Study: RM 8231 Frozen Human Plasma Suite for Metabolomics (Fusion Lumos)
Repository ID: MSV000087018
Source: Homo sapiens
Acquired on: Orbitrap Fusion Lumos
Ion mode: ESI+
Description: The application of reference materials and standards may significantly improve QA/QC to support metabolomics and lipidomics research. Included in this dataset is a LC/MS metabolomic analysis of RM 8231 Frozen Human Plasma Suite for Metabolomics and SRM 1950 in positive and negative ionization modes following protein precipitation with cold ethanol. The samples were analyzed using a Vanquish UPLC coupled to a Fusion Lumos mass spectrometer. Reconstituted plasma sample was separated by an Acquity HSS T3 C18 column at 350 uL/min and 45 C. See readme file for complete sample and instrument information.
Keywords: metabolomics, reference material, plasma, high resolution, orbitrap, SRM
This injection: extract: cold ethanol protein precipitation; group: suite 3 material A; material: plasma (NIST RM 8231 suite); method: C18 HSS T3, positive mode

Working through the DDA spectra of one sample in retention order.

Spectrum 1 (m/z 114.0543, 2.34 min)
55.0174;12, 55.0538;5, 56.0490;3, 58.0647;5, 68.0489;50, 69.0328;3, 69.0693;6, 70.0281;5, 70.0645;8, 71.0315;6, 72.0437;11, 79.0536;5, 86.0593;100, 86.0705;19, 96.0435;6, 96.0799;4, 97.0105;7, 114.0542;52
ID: Ion formula C5H8NO2+; adduct and structure open. Confidence 1.00.
Assigned peaks: 55.0174 = C3H3O+ (loss of C2H5NO) | 55.0538 = C4H7+ (loss of CHNO2) | 58.0647 = C3H8N+ (loss of C2O2) | 68.0489 = C4H6N+ (loss of CH2O2) | 70.0281 = C3H4NO+ (loss of C2H4O) | 70.0645 = C4H8N+ (loss of CO2) | 72.0437 = C3H6NO+ (loss of C2H2O) | 86.0593 = C4H8NO+ (loss of CO) | 96.0435 = C5H6NO+ (loss of H2O) | 114.0542 = C5H8NO2+ precursor

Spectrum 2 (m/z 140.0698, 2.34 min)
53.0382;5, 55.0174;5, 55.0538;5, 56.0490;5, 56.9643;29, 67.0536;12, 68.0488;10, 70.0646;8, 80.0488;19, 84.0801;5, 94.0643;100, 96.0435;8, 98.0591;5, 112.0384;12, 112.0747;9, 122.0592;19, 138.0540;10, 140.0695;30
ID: Ion formula C7H10NO2+; adduct and structure open. Confidence 1.00.
Assigned peaks: 53.0382 = C4H5+ (loss of C3H5NO2) | 55.0174 = C3H3O+ (loss of C4H7NO) | 55.0538 = C4H7+ (loss of C3H3NO2) | 56.0490 = C3H6N+ (loss of C4H4O2) | 67.0536 = C5H7+ (loss of C2H3NO2) | 68.0488 = C4H6N+ (loss of C3H4O2) | 70.0646 = C4H8N+ (loss of C3H2O2) | 80.0488 = C5H6N+ (loss of C2H4O2) | 84.0801 = C5H10N+ (loss of C2O2) | 94.0643 = C6H8N+ (loss of CH2O2) | 96.0435 = C5H6NO+ (loss of C2H4O) | 98.0591 = C5H8NO+ (loss of C2H2O) | 112.0384 = C5H6NO2+ (loss of C2H4) | 112.0747 = C6H10NO+ (loss of CO) | 122.0592 = C7H8NO+ (loss of H2O) | 140.0695 = C7H10NO2+ precursor
Structure candidates, most likely first: deferiprone, Cc1c(O)c(=O)ccn1C as [M+H]+ 0.07 | 5-(hydroxymethyl)-1-methylpyrrole-2-carbaldehyde, Cn1c(C=O)ccc1CO as [M+H]+ 0.06 | 1,4-dimethylpyridin-1-ium-2,3-diol, Cc1cc[n+](C)c(O)c1O as [M+H]+ 0.03 | not listed 0.84

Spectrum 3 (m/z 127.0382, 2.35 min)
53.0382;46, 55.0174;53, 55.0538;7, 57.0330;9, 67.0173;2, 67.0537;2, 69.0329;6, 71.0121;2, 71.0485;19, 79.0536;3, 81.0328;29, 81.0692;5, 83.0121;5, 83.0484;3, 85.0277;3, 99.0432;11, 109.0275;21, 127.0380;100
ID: Ion formula C6H7O3+; adduct and structure open. Confidence 0.99.
Assigned peaks: 53.0382 = C4H5+ (loss of C2H2O3) | 55.0174 = C3H3O+ (loss of C3H4O2) | 55.0538 = C4H7+ (loss of C2O3) | 57.0330 = C3H5O+ (loss of C3H2O2) | 69.0329 = C4H5O+ (loss of C2H2O2) | 71.0485 = C4H7O+ (loss of C2O2) | 81.0328 = C5H5O+ (loss of CH2O2) | 83.0121 = C4H3O2+ (loss of C2H4O) | 83.0484 = C5H7O+ (loss of CO2) | 85.0277 = C4H5O2+ (loss of C2H2O) | 99.0432 = C5H7O2+ (loss of CO) | 109.0275 = C6H5O2+ (loss of H2O) | 127.0380 = C6H7O3+ precursor

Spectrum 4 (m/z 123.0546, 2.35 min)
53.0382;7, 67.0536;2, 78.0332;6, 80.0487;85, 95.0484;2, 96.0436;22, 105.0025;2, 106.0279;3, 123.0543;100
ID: Neutral formula C6H6N2O ([M+H]+); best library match Nicotinamide, SMILES c1cncc(C(N)=O)c1. A positional isomer or stereoisomer could give the same spectrum.
Assigned peaks: 53.0382 = C4H5+ (loss of C2H2N2O) | 78.0332 = C5H4N+ (loss of CH3NO) | 80.0487 = C5H6N+ (loss of HNCO) | 96.0436 = C5H6NO+ (loss of HCN) | 106.0279 = C6H4NO+ (loss of NH3) | 123.0543 = C6H7N2O+ precursor

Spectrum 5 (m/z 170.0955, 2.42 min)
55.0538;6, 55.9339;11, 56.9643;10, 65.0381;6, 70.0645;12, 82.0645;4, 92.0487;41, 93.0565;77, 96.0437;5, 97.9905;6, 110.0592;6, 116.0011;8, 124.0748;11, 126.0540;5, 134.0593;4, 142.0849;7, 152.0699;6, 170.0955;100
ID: Ion formula C12H12N+; adduct and structure open. Confidence 1.00.
Assigned peaks: 55.0538 = C4H7+ | 65.0381 = C5H5+ | 70.0645 = C4H8N+ | 82.0645 = C5H8N+ (loss of C7H4) | 92.0487 = C6H6N+ (loss of C6H6) | 93.0565 = C6H7N+• | 170.0955 = C12H12N+ precursor

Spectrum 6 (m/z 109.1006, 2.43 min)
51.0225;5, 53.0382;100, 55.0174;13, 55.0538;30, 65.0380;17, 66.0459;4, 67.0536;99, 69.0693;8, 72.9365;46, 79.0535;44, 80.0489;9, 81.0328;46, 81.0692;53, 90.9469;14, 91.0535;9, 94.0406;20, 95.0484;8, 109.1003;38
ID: Ion formula C8H13+; adduct and structure open. May be an in-source fragment. Confidence 1.00.
Assigned peaks: 51.0225 = C4H3+ (loss of C4H10) | 53.0382 = C4H5+ (loss of C4H8) | 55.0538 = C4H7+ (loss of C4H6) | 65.0380 = C5H5+ (loss of C3H8) | 67.0536 = C5H7+ (loss of C3H6) | 69.0693 = C5H9+ (loss of C3H4) | 79.0535 = C6H7+ (loss of C2H6) | 81.0692 = C6H9+ (loss of C2H4) | 109.1003 = C8H13+ precursor

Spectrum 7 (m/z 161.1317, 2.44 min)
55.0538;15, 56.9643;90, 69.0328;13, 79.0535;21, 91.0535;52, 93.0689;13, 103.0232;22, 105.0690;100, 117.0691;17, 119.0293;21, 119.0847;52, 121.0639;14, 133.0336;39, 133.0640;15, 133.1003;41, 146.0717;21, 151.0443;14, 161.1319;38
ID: Ion formula C12H17+; adduct and structure open. Confidence 0.94.
Assigned peaks: 55.0538 = C4H7+ | 79.0535 = C6H7+ (loss of C6H10) | 91.0535 = C7H7+ (loss of C5H10) | 93.0689 = C7H9+ (loss of C5H8) | 105.0690 = C8H9+ (loss of C4H8) | 117.0691 = C9H9+ (loss of C3H8) | 119.0847 = C9H11+ (loss of C3H6) | 133.1003 = C10H13+ (loss of C2H4) | 161.1319 = C12H17+ precursor

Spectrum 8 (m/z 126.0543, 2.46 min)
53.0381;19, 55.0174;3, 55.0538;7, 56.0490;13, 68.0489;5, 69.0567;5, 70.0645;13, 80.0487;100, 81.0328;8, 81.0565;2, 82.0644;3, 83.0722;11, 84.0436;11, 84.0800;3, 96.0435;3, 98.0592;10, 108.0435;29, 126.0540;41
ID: Ion formula C6H8NO2+; adduct and structure open. Confidence 1.00.
Assigned peaks: 53.0381 = C4H5+ (loss of C2H3NO2) | 55.0538 = C4H7+ (loss of C2HNO2) | 56.0490 = C3H6N+ (loss of C3H2O2) | 68.0489 = C4H6N+ (loss of C2H2O2) | 70.0645 = C4H8N+ (loss of C2O2) | 80.0487 = C5H6N+ (loss of CH2O2) | 81.0328 = C5H5O+ (loss of CH3NO) | 84.0436 = C4H6NO+ (loss of C2H2O) | 98.0592 = C5H8NO+ (loss of CO) | 108.0435 = C6H6NO+ (loss of H2O) | 126.0540 = C6H8NO2+ precursor
